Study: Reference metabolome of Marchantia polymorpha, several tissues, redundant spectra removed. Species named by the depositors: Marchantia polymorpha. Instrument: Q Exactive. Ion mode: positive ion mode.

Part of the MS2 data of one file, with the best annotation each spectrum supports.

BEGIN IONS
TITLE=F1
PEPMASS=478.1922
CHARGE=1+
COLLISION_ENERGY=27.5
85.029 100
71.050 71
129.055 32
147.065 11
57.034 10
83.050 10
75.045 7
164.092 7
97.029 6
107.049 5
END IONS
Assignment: [M+NH4]+ of C20H28O12; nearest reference COC(=O)c1ccccc1OC1OC(CO)C(O)C(O)C1OC1OC(C)C(O)C(O)C1O, or a close isomer. Class: Organooxygen compounds.
Assigned peaks: 57.034 C3H5O+; 71.050 C4H7O+; 75.045 C3H7O2+; 83.050 C5H7O+; 85.029 C4H5O2+; 97.029 C5H5O2+; 129.055 C6H9O3+

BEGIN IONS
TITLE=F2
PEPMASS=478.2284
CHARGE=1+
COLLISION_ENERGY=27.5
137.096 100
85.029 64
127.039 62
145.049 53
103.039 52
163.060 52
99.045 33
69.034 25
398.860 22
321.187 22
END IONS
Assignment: Ion formula C21H36NO11+; adduct and structure open. Estimated probability 1.00.
Assigned peaks: 69.034 C4H5O+; 85.029 C4H5O2+; 99.045 C5H7O2+; 103.039 C4H7O3+; 127.039 C6H7O3+; 137.096 C9H13O+; 145.049 C6H9O4+; 163.060 C6H11O5+

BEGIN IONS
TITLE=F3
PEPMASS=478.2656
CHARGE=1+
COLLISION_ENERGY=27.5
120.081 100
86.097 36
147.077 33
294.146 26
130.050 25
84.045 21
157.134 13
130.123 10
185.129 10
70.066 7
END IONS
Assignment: Ion C23H36N5O6+, likely [M+H]+ of C23H35N5O6; structure open. Class: Polypeptides. Estimated probability 0.97.
Assigned peaks: 70.066 C4H8N+; 84.045 C4H6NO+; 86.097 C5H12N+; 120.081 C8H10N+; 130.050 C5H8NO3+; 130.123 C7H16NO+; 147.077 C5H11N2O3+; 157.134 C8H17N2O+; 185.129 C9H17N2O2+; 294.146 C14H20N3O4+

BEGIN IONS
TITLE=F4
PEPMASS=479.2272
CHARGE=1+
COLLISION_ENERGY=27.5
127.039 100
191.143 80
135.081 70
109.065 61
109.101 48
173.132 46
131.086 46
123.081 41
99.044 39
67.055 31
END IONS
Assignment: Ion formula C25H35O9+; adduct and structure open. Estimated probability 0.99.
Assigned peaks: 67.055 C5H7+; 99.044 C5H7O2+; 109.065 C7H9O+; 109.101 C8H13+; 123.081 C8H11O+; 127.039 C6H7O3+; 131.086 C10H11+; 135.081 C9H11O+; 173.132 C13H17+; 191.143 C13H19O+

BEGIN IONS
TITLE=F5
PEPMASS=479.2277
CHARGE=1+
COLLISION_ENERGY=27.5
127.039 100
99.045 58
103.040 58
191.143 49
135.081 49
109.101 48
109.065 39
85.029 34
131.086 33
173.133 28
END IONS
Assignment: Ion formula C25H35O9+; adduct and structure open. Estimated probability 0.99.
Assigned peaks: 85.029 C4H5O2+; 99.045 C5H7O2+; 103.040 C4H7O3+; 109.065 C7H9O+; 109.101 C8H13+; 127.039 C6H7O3+; 131.086 C10H11+; 135.081 C9H11O+; 173.133 C13H17+; 191.143 C13H19O+
